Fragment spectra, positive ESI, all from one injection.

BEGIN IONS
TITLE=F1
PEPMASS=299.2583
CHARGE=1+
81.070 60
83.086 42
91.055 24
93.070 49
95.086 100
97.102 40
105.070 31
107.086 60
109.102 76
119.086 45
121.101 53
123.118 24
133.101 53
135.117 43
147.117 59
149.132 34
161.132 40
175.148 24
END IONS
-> Level 3: related to FA 18:2, with +H2O (+18.0106 Da). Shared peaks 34, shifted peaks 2. That gives C18H35O3+. Probably water added: a hydrated form, or a less dehydrated ion of the same compound; the site is not known. The scaffold is a hypothesis. RT = 6.7 min.
Peak assignments: m/z 161.132 C12H17+ | m/z 149.132 C11H17+ | m/z 147.117 C11H15+ | m/z 135.117 C10H15+ | m/z 133.101 C10H13+ | m/z 123.118 C9H15+ | m/z 121.101 C9H13+ | m/z 119.086 C9H11+ | m/z 109.102 C8H13+ | m/z 107.086 C8H11+ | m/z 105.070 C8H9+ | m/z 97.102 C7H13+ | m/z 95.086 C7H11+ | m/z 93.070 C7H9+ | m/z 91.055 C7H7+ | m/z 83.086 C6H11+ | m/z 81.070 C6H9+

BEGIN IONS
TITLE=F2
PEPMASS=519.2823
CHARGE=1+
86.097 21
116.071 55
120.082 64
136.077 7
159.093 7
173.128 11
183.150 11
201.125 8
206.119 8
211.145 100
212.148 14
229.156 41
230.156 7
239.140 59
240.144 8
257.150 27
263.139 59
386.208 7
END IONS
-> C26H39N4O7+; most likely C26H38N4O7 as [M+H]+. No structure assigned. Class: Carboxylic acids and derivatives. (p = 0.90). RT = 3.5 min.
Peak assignments: m/z 386.208 C21H28N3O4+ | m/z 263.139 C14H19N2O3+ | m/z 257.150 C12H21N2O4+ | m/z 239.140 C12H19N2O3+ | m/z 230.156 C15H20NO+ | m/z 229.156 C11H21N2O3+ | m/z 211.145 C11H19N2O2+ | m/z 206.119 C12H16NO2+ | m/z 201.125 C9H17N2O3+ | m/z 183.150 C10H19N2O+ | m/z 173.128 C8H17N2O2+ | m/z 159.093 C10H11N2+ | m/z 136.077 C8H10NO+ | m/z 120.082 C8H10N+ | m/z 116.071 C5H10NO2+ | m/z 86.097 C5H12N+

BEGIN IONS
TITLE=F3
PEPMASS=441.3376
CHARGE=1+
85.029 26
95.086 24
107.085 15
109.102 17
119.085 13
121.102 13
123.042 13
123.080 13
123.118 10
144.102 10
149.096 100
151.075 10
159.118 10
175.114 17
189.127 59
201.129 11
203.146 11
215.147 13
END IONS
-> Composition C29H45O3+; not identified further. Class: Prenol lipids. (p = 0.99). RT = 5.5 min.
Peak assignments: m/z 201.129 C14H17O+ | m/z 189.127 C13H17O+ | m/z 159.118 C12H15+ | m/z 151.075 C9H11O2+ | m/z 149.096 C10H13O+ | m/z 123.080 C8H11O+ | m/z 121.102 C9H13+ | m/z 119.085 C9H11+ | m/z 109.102 C8H13+ | m/z 107.085 C8H11+ | m/z 95.086 C7H11+ | m/z 85.029 C4H5O2+

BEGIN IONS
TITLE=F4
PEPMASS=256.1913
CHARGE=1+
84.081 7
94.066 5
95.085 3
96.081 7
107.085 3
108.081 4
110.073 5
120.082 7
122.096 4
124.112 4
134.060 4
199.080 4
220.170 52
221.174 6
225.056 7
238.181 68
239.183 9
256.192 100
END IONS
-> C14H26NO3+; most likely C14H25NO3 as [M+H]+. No structure assigned. (p = 0.91). RT = 2.8 min.
Peak assignments: m/z 256.192 precursor | m/z 238.181 C14H24NO2+ (H2O lost) | m/z 220.170 C14H22NO+ (2 H2O lost) | m/z 134.060 C8H8NO+ | m/z 124.112 C8H14N+ | m/z 120.082 C8H10N+ | m/z 108.081 C7H10N+ | m/z 96.081 C6H10N+ | m/z 95.085 C7H11+ | m/z 94.066 C6H8N+ | m/z 84.081 C5H10N+

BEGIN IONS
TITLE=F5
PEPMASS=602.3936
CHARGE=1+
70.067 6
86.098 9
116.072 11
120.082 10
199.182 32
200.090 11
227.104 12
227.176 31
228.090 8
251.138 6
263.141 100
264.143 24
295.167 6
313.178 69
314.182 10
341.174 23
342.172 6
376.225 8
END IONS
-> C32H52N5O6+; most likely C32H51N5O6 as [M+H]+. No structure assigned. Class: Polypeptides. (p = 0.94). RT = 4.5 min.
Peak assignments: m/z 376.225 C20H30N3O4+ | m/z 342.172 C20H24NO4+ | m/z 341.174 C19H23N3O3+• | m/z 313.178 C15H25N2O5+ | m/z 295.167 C15H23N2O4+ | m/z 263.141 C14H19N2O3+ | m/z 227.176 C12H23N2O2+ | m/z 227.104 C10H15N2O4+ | m/z 200.090 C7H12N4O3+• | m/z 199.182 C11H23N2O+ | m/z 120.082 C8H10N+ | m/z 116.072 C5H10NO2+

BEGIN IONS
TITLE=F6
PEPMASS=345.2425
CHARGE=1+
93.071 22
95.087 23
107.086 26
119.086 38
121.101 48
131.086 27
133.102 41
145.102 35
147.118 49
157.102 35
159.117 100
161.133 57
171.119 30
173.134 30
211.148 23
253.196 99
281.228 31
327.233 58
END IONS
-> Level 3: related to the [M+H-H2O]+ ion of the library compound, CC1(C(=O)O)CCCC2(C)C1CCC13CC(CCC21)C1(CO)OC31, with +C2H4 (+28.0313 Da). 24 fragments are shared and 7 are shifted. That gives C22H33O3+. The link is tentative. RT = 4.5 min.
Peak assignments: m/z 327.233 C22H31O2+ (H2O lost) | m/z 281.228 C21H29+ (CH2O2 + H2O lost) | m/z 253.196 C19H25+ (C3H8O3 lost) | m/z 211.148 C16H19+ | m/z 173.134 C13H17+ | m/z 161.133 C12H17+ | m/z 159.117 C12H15+ | m/z 157.102 C12H13+ | m/z 147.118 C11H15+ | m/z 145.102 C11H13+ | m/z 133.102 C10H13+ | m/z 131.086 C10H11+ | m/z 121.101 C9H13+ | m/z 119.086 C9H11+ | m/z 107.086 C8H11+ | m/z 95.087 C7H11+ | m/z 93.071 C7H9+

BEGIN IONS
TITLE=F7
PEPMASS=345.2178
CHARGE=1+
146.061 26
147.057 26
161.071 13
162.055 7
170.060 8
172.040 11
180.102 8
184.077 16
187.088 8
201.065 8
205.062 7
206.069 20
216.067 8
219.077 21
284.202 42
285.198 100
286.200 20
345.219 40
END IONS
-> C20H29N2O3+; most likely C20H28N2O3 as [M+H]+. No structure assigned. (p = 0.84). RT = 5.5 min.
Peak assignments: m/z 345.219 precursor | m/z 285.198 C18H25N2O+ (C2H4O2 lost) | m/z 284.202 C19H26NO+ (CH3NO2 lost) | m/z 219.077 C11H11N2O3+ | m/z 216.067 C12H10NO3+ | m/z 206.069 C10H10N2O3+• | m/z 205.062 C10H9N2O3+ | m/z 201.065 C11H9N2O2+ | m/z 187.088 C11H11N2O+ | m/z 184.077 C12H10NO+ | m/z 180.102 C10H14NO2+ | m/z 172.040 C10H6NO2+ | m/z 170.060 C11H8NO+ | m/z 162.055 C9H8NO2+ | m/z 161.071 C9H9N2O+ | m/z 146.061 C9H8NO+

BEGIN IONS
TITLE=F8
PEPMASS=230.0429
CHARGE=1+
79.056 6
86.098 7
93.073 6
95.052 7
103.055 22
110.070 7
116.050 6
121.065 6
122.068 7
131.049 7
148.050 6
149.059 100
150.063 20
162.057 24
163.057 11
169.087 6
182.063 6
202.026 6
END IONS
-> C10H9NNaO4+; most likely C10H9NO4 as [M+Na]+. No structure assigned. Class: Indoles and derivatives. Another ion of the same compound would help confirm this. (p = 0.93). RT = 2.3 min.
Peak assignments: m/z 149.059 C9H9O2+ (CNNaO2 lost) | m/z 131.049 C9H7O+ (CH2NNaO3 lost) | m/z 121.065 C8H9O+ | m/z 116.050 C8H6N+ | m/z 103.055 C8H7+

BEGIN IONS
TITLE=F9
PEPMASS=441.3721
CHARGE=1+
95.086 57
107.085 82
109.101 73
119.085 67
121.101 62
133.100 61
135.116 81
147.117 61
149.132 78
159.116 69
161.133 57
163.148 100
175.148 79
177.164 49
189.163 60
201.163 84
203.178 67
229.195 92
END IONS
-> Composition C30H49O2+; not identified further. Class: Prenol lipids. (p = 1.00). RT = 7.4 min.
Peak assignments: m/z 229.195 C17H25+ | m/z 201.163 C15H21+ | m/z 177.164 C13H21+ | m/z 175.148 C13H19+ | m/z 163.148 C12H19+ | m/z 161.133 C12H17+ | m/z 149.132 C11H17+ | m/z 147.117 C11H15+ | m/z 121.101 C9H13+ | m/z 119.085 C9H11+ | m/z 109.101 C8H13+ | m/z 107.085 C8H11+ | m/z 95.086 C7H11+

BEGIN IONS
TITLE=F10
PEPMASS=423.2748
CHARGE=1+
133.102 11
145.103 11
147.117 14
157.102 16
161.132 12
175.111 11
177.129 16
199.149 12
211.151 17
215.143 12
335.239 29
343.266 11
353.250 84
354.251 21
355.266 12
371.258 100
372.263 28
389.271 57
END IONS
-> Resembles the [M+H]+ spectrum of 3alpha,6beta,7beta,12alpha-Tetrahydroxy-5beta-cholan-24-oic Acid (CC(CCC(=O)O)C1CCC2C3C(O)C(O)C4CC(O)CCC4(C)C3CC(O)C12C, m/z 425.2898); the precursor differs by -H2. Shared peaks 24, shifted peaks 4. That gives C24H38O6 ([M+H]+). The scaffold is a hypothesis. RT = 5.3 min.
Peak assignments: m/z 199.149 C15H19+ | m/z 161.132 C12H17+ | m/z 157.102 C12H13+ | m/z 147.117 C11H15+ | m/z 133.102 C10H13+

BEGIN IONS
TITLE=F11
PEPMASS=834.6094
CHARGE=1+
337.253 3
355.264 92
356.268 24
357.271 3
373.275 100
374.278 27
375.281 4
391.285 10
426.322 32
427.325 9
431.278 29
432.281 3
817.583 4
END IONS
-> Composition C48H84NO10+; not identified further. Class: Steroids and steroid derivatives. (p = 0.97). RT = 5.3 min.
Peak assignments: m/z 426.322 C24H44NO5+ | m/z 391.285 C24H39O4+ | m/z 373.275 C24H37O3+ | m/z 355.264 C24H35O2+

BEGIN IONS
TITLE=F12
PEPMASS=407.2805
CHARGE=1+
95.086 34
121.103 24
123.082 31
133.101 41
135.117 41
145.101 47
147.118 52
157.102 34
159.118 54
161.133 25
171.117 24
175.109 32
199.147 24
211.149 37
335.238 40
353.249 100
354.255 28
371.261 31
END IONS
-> Composition C24H39O5+; not identified further. Class: Steroids and steroid derivatives. (p = 1.00). RT = 5.3 min.
Peak assignments: m/z 371.261 C24H35O3+ (2 H2O lost) | m/z 353.249 C24H33O2+ (3 H2O lost) | m/z 335.238 C24H31O+ (H8O4 lost) | m/z 211.149 C16H19+ | m/z 171.117 C13H15+ | m/z 161.133 C12H17+ | m/z 159.118 C12H15+ | m/z 157.102 C12H13+ | m/z 147.118 C11H15+ | m/z 135.117 C10H15+ | m/z 133.101 C10H13+ | m/z 95.086 C7H11+

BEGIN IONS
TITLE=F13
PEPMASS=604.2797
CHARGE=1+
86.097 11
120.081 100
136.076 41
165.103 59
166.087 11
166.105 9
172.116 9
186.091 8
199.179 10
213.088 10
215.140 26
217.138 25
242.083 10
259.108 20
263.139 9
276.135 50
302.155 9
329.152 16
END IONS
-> C32H38N5O7+; most likely C32H37N5O7 as [M+H]+. No structure assigned. Class: Polypeptides. (p = 0.96). RT = 3.7 min.
Peak assignments: m/z 329.152 C18H21N2O4+ | m/z 302.155 C21H20NO+ | m/z 276.135 C14H18N3O3+ | m/z 263.139 C14H19N2O3+ | m/z 259.108 C14H15N2O3+ | m/z 215.140 C10H19N2O3+ | m/z 213.088 C9H13N2O4+ | m/z 186.091 C12H12NO+ | m/z 166.087 C9H12NO2+ | m/z 165.103 C9H13N2O+ | m/z 136.076 C8H10NO+ | m/z 120.081 C8H10N+ | m/z 86.097 C5H12N+
Possible structures for C32H37N5O7 [M+H]+ (probability): 0.20 NC(=O)CCC(NC(=O)C(N)Cc1ccccc1)C(=O)NC(Cc1ccc(O)cc1)C(=O)NC(Cc1ccccc1)C(=O)O (in silico) | 0.80 something else

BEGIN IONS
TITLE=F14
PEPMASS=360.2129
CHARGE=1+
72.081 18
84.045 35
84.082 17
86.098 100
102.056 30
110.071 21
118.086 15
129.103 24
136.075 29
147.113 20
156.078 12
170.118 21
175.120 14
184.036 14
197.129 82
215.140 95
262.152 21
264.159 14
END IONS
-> C16H30N3O6+; most likely C16H29N3O6 as [M+H]+. No structure assigned. (p = 0.92). RT = 2.8 min.
Peak assignments: m/z 264.159 C15H22NO3+ (CH8N2O3 lost) | m/z 215.140 C10H19N2O3+ | m/z 197.129 C10H17N2O2+ | m/z 184.036 C6H6N3O4+ | m/z 170.118 C9H16NO2+ | m/z 147.113 C6H15N2O2+ | m/z 136.075 C8H10NO+ | m/z 129.103 C6H13N2O+ | m/z 118.086 C5H12NO2+ | m/z 110.071 C5H8N3+ | m/z 86.098 C5H12N+ | m/z 84.082 C5H10N+ | m/z 84.045 C4H6NO+ | m/z 72.081 C4H10N+
Possible structures for C16H29N3O6 [M+H]+ (probability): 0.11 Glu-Ile-Val, CCC(C)C(NC(=O)C(N)CCC(=O)O)C(=O)NC(C(=O)O)C(C)C | 0.08 Glu-Leu-Val, CC(C)CC(NC(=O)C(N)CCC(=O)O)C(=O)NC(C(=O)O)C(C)C | 0.81 something else

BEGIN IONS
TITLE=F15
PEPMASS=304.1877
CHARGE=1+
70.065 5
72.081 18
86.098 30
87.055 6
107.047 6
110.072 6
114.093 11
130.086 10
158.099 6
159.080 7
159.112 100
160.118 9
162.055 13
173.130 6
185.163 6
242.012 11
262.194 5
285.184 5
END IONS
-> C13H26N3O5+; most likely C13H25N3O5 as [M+H]+. No structure assigned. (p = 0.91). RT = 1.4 min.
Peak assignments: m/z 162.055 C9H8NO2+ | m/z 159.112 C7H15N2O2+ | m/z 159.080 C11H11O+ | m/z 130.086 C6H12NO2+ | m/z 110.072 C5H8N3+ | m/z 87.055 C3H7N2O+ | m/z 86.098 C5H12N+ | m/z 72.081 C4H10N+ | m/z 70.065 C4H8N+
Possible structures for C13H25N3O5 [M+H]+ (probability): 0.49 Ser-Val-Val, CC(C)C(NC(=O)C(NC(=O)C(N)CO)C(C)C)C(=O)O | 0.05 Val-Ser-Val, CC(C)C(N)C(=O)NC(CO)C(=O)NC(C(=O)O)C(C)C | 0.46 something else

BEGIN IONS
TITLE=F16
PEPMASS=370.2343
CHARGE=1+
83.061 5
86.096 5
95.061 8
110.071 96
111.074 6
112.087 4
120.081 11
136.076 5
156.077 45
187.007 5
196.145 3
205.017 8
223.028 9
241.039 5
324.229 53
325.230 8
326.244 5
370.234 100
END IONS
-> Best ion formula, uncertain: C18H32N3O5+. (p = 0.84). RT = 3.1 min.
Peak assignments: m/z 370.234 precursor | m/z 326.244 C17H32N3O3+ (CO2 lost) | m/z 324.229 C17H30N3O3+ (CH2O2 lost) | m/z 156.077 C6H10N3O2+ | m/z 136.076 C8H10NO+ | m/z 120.081 C8H10N+ | m/z 112.087 C5H10N3+ | m/z 110.071 C5H8N3+ | m/z 95.061 C5H7N2+ | m/z 86.096 C5H12N+ | m/z 83.061 C4H7N2+

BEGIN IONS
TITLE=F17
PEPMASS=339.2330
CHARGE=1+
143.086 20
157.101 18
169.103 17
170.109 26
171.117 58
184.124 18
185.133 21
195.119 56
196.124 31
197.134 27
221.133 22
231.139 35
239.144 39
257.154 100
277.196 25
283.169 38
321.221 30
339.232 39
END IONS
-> Composition C23H31O2+; not identified further. (p = 0.93). RT = 4.7 min.
Peak assignments: m/z 339.232 precursor | m/z 321.221 C23H29O+ (H2O lost) | m/z 283.169 C19H23O2+ (C4H8 lost) | m/z 277.196 C21H25+ (C2H6O2 lost) | m/z 257.154 C17H21O2+ (C6H10 lost) | m/z 239.144 C17H19O+ | m/z 231.139 C15H19O2+ | m/z 221.133 C17H17+ | m/z 196.124 C15H16+• | m/z 185.133 C14H17+ | m/z 171.117 C13H15+ | m/z 170.109 C13H14+• | m/z 169.103 C13H13+ | m/z 157.101 C12H13+ | m/z 143.086 C11H11+

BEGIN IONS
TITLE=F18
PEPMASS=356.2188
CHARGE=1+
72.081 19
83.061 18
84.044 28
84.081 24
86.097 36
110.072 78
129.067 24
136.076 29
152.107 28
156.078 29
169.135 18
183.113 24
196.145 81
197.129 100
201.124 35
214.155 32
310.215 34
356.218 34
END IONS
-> C17H30N3O5+; most likely C17H29N3O5 as [M+H]+. No structure assigned. (p = 0.78). RT = 2.7 min.
Peak assignments: m/z 356.218 precursor | m/z 310.215 C16H28N3O3+ (CH2O2 lost) | m/z 214.155 C10H20N3O2+ | m/z 201.124 C9H17N2O3+ | m/z 197.129 C10H17N2O2+ | m/z 196.145 C10H18N3O+ | m/z 183.113 C9H15N2O2+ | m/z 169.135 C9H17N2O+ | m/z 152.107 C9H14NO+ | m/z 136.076 C8H10NO+ | m/z 129.067 C5H9N2O2+ | m/z 110.072 C5H8N3+ | m/z 86.097 C5H12N+ | m/z 84.081 C5H10N+ | m/z 84.044 C4H6NO+ | m/z 83.061 C4H7N2+ | m/z 72.081 C4H10N+

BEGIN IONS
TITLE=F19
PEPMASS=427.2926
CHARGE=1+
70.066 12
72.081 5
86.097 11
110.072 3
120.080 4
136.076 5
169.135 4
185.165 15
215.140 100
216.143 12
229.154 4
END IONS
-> C21H39N4O5+; most likely C21H38N4O5 as [M+H]+. No structure assigned. Class: Polypeptides. (p = 0.94). RT = 3.3 min.
Peak assignments: m/z 215.140 C10H19N2O3+ | m/z 185.165 C10H21N2O+ | m/z 136.076 C8H10NO+ | m/z 86.097 C5H12N+ | m/z 72.081 C4H10N+ | m/z 70.066 C4H8N+
Possible structures for C21H38N4O5 [M+H]+ (probability): 0.15 CC(C)CC(NC(=O)C(N)C(C)C)C(=O)N1CCCC1C(=O)NC(C(=O)O)C(C)C | 0.07 CCC(C)C(NC(=O)C(N)C(C)C)C(=O)N1CCCC1C(=O)NC(C(=O)O)C(C)C (in silico) | 0.78 something else

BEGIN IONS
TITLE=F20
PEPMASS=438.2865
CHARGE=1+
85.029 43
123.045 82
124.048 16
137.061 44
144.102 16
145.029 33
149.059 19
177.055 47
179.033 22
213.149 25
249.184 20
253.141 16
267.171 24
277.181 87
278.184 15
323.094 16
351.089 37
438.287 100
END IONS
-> [M+H]+ of CAR 17:4;O2, C24H39NO6 (rule-based lipid annotation). Only the carbons, unsaturation and extra oxygens of the chain are known. RT = 4.6 min.
Peak assignments: m/z 438.287 precursor | m/z 277.181 C17H25O3+ | m/z 213.149 C12H21O3+ | m/z 177.055 C10H9O3+ | m/z 145.029 C9H5O2+ | m/z 144.102 C7H14NO2+ | m/z 137.061 C8H9O2+ | m/z 123.045 C7H7O2+ | m/z 85.029 C4H5O2+

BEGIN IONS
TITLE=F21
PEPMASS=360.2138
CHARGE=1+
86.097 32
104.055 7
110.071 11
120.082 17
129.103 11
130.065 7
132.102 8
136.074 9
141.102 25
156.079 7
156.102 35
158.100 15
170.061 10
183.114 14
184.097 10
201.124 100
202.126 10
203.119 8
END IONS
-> C16H30N3O6+; most likely C16H29N3O6 as [M+H]+. No structure assigned. Class: Polypeptides. (p = 0.97). RT = 3.3 min.
Peak assignments: m/z 201.124 C9H17N2O3+ | m/z 184.097 C9H14NO3+ | m/z 183.114 C9H15N2O2+ | m/z 170.061 C11H8NO+ | m/z 156.102 C8H14NO2+ | m/z 141.102 C7H13N2O+ | m/z 132.102 C6H14NO2+ | m/z 130.065 C9H8N+ | m/z 129.103 C6H13N2O+ | m/z 120.082 C8H10N+ | m/z 110.071 C5H8N3+ | m/z 86.097 C5H12N+

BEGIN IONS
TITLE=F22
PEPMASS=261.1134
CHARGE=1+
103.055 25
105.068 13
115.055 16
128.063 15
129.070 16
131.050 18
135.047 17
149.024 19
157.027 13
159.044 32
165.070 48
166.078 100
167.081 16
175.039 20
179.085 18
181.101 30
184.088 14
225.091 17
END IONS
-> Composition C15H17O4+; not identified further. (p = 0.98). RT = 3.9 min.
Peak assignments: m/z 225.091 C15H13O2+ (2 H2O lost) | m/z 184.088 C13H12O+• | m/z 181.101 C14H13+ (CH4O4 lost) | m/z 175.039 C10H7O3+ (C5H10O lost) | m/z 166.078 C13H10+• | m/z 165.070 C13H9+ (C2H8O4 lost) | m/z 159.044 C10H7O2+ | m/z 149.024 C8H5O3+ | m/z 131.050 C9H7O+ | m/z 129.070 C10H9+ | m/z 128.063 C10H8+• | m/z 115.055 C9H7+ | m/z 103.055 C8H7+

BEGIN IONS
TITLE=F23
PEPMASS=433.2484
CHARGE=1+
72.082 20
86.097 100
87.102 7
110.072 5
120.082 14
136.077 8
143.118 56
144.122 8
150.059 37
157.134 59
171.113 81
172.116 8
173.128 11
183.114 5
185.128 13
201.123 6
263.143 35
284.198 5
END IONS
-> C19H37N4O5S+; most likely C19H36N4O5S as [M+H]+. No structure assigned. Class: Polypeptides. (p = 0.98). RT = 3.2 min.
Peak assignments: m/z 284.198 C14H26N3O3+ | m/z 263.143 C11H23N2O3S+ | m/z 201.123 C9H17N2O3+ | m/z 185.128 C9H17N2O2+ | m/z 183.114 C9H15N2O2+ | m/z 173.128 C8H17N2O2+ | m/z 171.113 C8H15N2O2+ | m/z 157.134 C8H17N2O+ | m/z 150.059 C5H12NO2S+ | m/z 143.118 C7H15N2O+ | m/z 136.077 C8H10NO+ | m/z 120.082 C8H10N+ | m/z 110.072 C5H8N3+ | m/z 86.097 C5H12N+ | m/z 72.082 C4H10N+

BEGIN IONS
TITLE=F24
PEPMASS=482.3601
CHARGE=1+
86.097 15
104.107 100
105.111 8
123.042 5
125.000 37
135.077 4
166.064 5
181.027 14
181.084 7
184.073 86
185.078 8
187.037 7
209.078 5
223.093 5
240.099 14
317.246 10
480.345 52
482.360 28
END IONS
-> [M+H]+ of C24H52NO6P. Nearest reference: LPC O-16:0; the fit is partial. Branching and the place of the chain on the backbone are not determined. Compound class: ether lysophosphatidylcholine. RT = 6.8 min.
Peak assignments: m/z 482.360 precursor | m/z 184.073 C5H15NO4P+ | m/z 181.027 C5H10O5P+ | m/z 125.000 C2H6O4P+ | m/z 104.107 C5H14NO+

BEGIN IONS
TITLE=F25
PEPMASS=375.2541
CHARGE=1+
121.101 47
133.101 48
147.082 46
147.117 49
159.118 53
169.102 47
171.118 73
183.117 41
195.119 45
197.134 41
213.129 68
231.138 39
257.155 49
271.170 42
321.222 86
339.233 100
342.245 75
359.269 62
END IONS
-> Composition C23H35O4+; not identified further. (p = 0.97). RT = 4.7 min.
Peak assignments: m/z 339.233 C23H31O2+ (2 H2O lost) | m/z 321.222 C23H29O+ (3 H2O lost) | m/z 271.170 C18H23O2+ | m/z 257.155 C17H21O2+ | m/z 231.138 C15H19O2+ | m/z 213.129 C15H17O+ | m/z 197.134 C15H17+ | m/z 183.117 C14H15+ | m/z 171.118 C13H15+ | m/z 169.102 C13H13+ | m/z 159.118 C12H15+ | m/z 147.117 C11H15+ | m/z 133.101 C10H13+ | m/z 121.101 C9H13+
Possible structures for C23H34O4 [M+H]+ (probability): 0.07 Calcitroate, C=C1C(=CC=C2CCCC3(C)C2CCC3C(C)CC(=O)O)CC(O)CC1O | 0.04 Digitoxigenin, CC12CCC(O)CC1CCC1C2CCC2(C)C(C3=CC(=O)OC3)CCC12O | 0.89 something else

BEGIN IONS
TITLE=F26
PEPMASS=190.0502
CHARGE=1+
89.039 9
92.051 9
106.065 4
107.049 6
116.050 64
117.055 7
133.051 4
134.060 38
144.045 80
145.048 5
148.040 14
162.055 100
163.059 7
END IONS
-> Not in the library, but it fragments like Methyl indole-3-carboxylate (COC(=O)c1c[nH]c2ccccc12) offset by +13.9793 = +O -H2. 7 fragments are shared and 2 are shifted. Likely C10H7NO3, observed as [M+H]+. Reads as CH2 oxidized to a carbonyl. The formula is firmer than the structure. RT = 2.4 min.
Peak assignments: m/z 162.055 C9H8NO2+ (CO lost) | m/z 148.040 C8H6NO2+ (C2H2O lost) | m/z 144.045 C9H6NO+ (CH2O2 lost) | m/z 134.060 C8H8NO+ (C2O2 lost) | m/z 116.050 C8H6N+ (C2H2O3 lost) | m/z 92.051 C6H6N+ (C4H2O3 lost) | m/z 89.039 C7H5+

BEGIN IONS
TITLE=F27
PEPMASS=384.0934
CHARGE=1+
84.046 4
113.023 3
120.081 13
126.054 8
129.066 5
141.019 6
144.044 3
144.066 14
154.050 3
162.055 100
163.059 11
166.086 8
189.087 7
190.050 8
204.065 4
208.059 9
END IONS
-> C16H18NO10+; most likely C16H17NO10 as [M+H]+. No structure assigned. Class: Organooxygen compounds. (p = 0.96). RT = 2.3 min.
Peak assignments: m/z 190.050 C10H8NO3+ | m/z 166.086 C9H12NO2+ | m/z 162.055 C9H8NO2+ | m/z 144.066 C6H10NO3+ | m/z 141.019 C6H5O4+ | m/z 126.054 C6H8NO2+ | m/z 120.081 C8H10N+

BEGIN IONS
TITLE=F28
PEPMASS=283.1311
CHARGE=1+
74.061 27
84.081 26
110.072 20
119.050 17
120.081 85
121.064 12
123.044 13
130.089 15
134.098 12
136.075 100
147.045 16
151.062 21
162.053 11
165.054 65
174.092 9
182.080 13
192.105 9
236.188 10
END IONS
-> C13H19N2O5+; most likely C13H18N2O5 as [M+H]+. No structure assigned. Class: Carboxylic acids and derivatives. (p = 0.90). RT = 0.6 min.
Peak assignments: m/z 174.092 C11H12NO+ | m/z 165.054 C9H9O3+ | m/z 147.045 C9H7O2+ | m/z 136.075 C8H10NO+ | m/z 134.098 C9H12N+ | m/z 123.044 C7H7O2+ | m/z 121.064 C8H9O+ | m/z 120.081 C8H10N+ | m/z 119.050 C8H7O+ | m/z 84.081 C5H10N+ | m/z 74.061 C3H8NO+
Possible structures for C13H18N2O5 [M+H]+ (probability): 0.47 Thr-Tyr, CC(O)C(N)C(=O)NC(Cc1ccc(O)cc1)C(=O)O | 0.03 CC(OC(=O)C(N)Cc1ccc(O)cc1)C(N)C(=O)O | 0.50 something else

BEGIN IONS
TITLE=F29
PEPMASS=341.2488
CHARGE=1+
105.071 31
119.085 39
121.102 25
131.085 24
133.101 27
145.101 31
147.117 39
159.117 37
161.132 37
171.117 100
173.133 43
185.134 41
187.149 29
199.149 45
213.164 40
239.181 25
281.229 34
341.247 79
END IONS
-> Composition C23H33O2+; not identified further. Class: Steroids and steroid derivatives. (p = 1.00). RT = 5.0 min.
Peak assignments: m/z 341.247 precursor | m/z 239.181 C18H23+ | m/z 213.164 C16H21+ | m/z 199.149 C15H19+ | m/z 187.149 C14H19+ | m/z 185.134 C14H17+ | m/z 173.133 C13H17+ | m/z 171.117 C13H15+ | m/z 161.132 C12H17+ | m/z 159.117 C12H15+ | m/z 147.117 C11H15+ | m/z 145.101 C11H13+ | m/z 133.101 C10H13+ | m/z 131.085 C10H11+ | m/z 121.102 C9H13+ | m/z 119.085 C9H11+ | m/z 105.071 C8H9+

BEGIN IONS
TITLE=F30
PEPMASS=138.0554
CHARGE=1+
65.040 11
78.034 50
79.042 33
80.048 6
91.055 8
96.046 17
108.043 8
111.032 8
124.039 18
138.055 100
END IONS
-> Tentative: Methyl nicotinate (C7H7NO2, [M+H]+), COC(=O)c1cccnc1, or a close isomer. Compound class: Organoheterocyclic compounds / Pyridines and derivatives. RT = 1.6 min.
Peak assignments: m/z 138.055 precursor | m/z 124.039 C6H6NO2+ (CH2 lost) | m/z 111.032 C5H5NO2+• | m/z 79.042 C5H5N+• | m/z 78.034 C5H4N+ (C2H4O2 lost)

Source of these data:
Species: Mus musculus
Acquired on: maXis
Preparation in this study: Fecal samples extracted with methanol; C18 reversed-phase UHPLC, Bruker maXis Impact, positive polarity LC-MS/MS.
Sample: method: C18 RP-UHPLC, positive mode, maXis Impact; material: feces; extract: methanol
Data set: SEED Mouse Fecal
